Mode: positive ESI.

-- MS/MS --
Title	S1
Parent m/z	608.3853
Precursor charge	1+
591.358: 5
447.347: 2
221.138: 3 [C10H21O5+]
177.112: 18 [C8H17O4+]
175.097: 2
133.086: 66 [C6H13O3+]
131.070: 4
107.070: 3
90.063: 2
89.060: 100 [C4H9O2+]
87.044: 12 [C4H7O2+]
Assignment: Tentative: HO-PEG13-OH (C26H54O14, [M+NH4]+), OCCOCCOCCOCCOCCOCCOCCOCCOCCOCCOCCOCCOCCO, or a close isomer. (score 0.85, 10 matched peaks). RT = 129 s

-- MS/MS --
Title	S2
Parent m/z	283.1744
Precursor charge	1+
283.174: 5 [C12H27O7+ (precursor)]
239.149: 17 [C10H23O6+ (C2H4O lost)]
197.013: 5
195.123: 2 [C8H19O5+ from *OCCOCCOCCOCCO]
177.112: 8 [C8H17O4+ from *CCOCCOCCOCCO]
133.086: 49 [C6H13O3+ from *CCOCCOCCO]
107.070: 2
89.060: 100 [C4H9O2+ from *CCOCCO]
87.044: 10 [C4H7O2+]
73.029: 11
Assignment: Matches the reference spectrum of Hexaethylene glycol. Formula C12H26O7, ion [M+H]+, structure C(COCCOCCOCCO)OCCOCCO. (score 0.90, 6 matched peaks). RT = 131 s

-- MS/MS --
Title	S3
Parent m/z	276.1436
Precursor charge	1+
276.144: 2 [C12H22NO6+ (precursor)]
259.118: 18 [C12H19O6+ (NH3 lost)]
254.088: 3
241.107: 5 [C12H17O5+ (H2O + NH3 lost)]
212.164: 8
207.013: 2
198.084: 4
197.081: 100 [C10H13O4+ (C2H9NO2 lost)]
179.107: 9 [C11H15O2+ (CH7NO4 lost)]
179.071: 12 [C10H11O3+ (C2H11NO3 lost)]
169.086: 16 [C9H13O3+]
151.075: 2
140.030: 3
137.096: 11 [C9H13O+]
Assignment: Ion formula C12H22NO6+; adduct and structure open. (p = 1.00). RT = 122 s

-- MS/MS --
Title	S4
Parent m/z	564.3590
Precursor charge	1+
547.332: 6 [C24H51O13+ (NH3 lost)]
447.347: 2
221.139: 3 [C10H21O5+ from *CCOCCOCCOCCOCCO]
177.112: 22 [C8H17O4+ from *CCOCCOCCOCCO]
175.097: 2 [C8H15O4+]
133.086: 65 [C6H13O3+ from *CCOCCOCCO]
131.070: 4 [C6H11O3+]
107.070: 4
89.060: 100 [C4H9O2+ from *CCOCCO]
87.044: 11 [C4H7O2+]
Assignment: C24H50O13, seen as [M+NH4]+. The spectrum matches dodecaethylene glycol, OCCOCCOCCOCCOCCOCCOCCOCCOCCOCCOCCOCCO (MSI level 2). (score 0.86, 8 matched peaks). RT = 126 s

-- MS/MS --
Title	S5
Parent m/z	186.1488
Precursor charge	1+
186.149: 22 [C10H20NO2+ (precursor)]
181.951: 9
163.940: 14
151.112: 10 [C10H15O+ (H2O + NH3 lost)]
133.101: 33 [C10H13+ (2 H2O + NH3 lost)]
126.055: 21
123.117: 100 [C9H15+ (CH5NO2 lost)]
93.070: 12 [C7H9+ (C3H11NO2 lost)]
84.960: 19
84.044: 10
83.086: 20 [C6H11+]
81.070: 31 [C6H9+]
67.055: 10 [C5H7+]
55.935: 9
Assignment: Likely formula C10H16O2 ([M+NH4]+, ion C10H20NO2+). (p = 0.93). RT = 131 s.
Possible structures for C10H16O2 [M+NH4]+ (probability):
  11% 3,6-dimethyl-octahydro-1-benzofuran-2-one, CC1CCC2C(C1)OC(=O)C2C
  7% CC1COC(=O)C2C(C)CCC12
  6% Iridodial, CC(C=O)C1CCC(C)C1C=O
  76% not listed

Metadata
Source given for the study: environmental samples
Acquired on: Q Exactive
Study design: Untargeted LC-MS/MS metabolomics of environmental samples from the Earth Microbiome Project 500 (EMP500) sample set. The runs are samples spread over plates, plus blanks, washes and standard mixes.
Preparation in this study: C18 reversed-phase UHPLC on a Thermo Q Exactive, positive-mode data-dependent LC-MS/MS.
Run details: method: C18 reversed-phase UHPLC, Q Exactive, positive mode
Project: EMP 500 Metabolomics
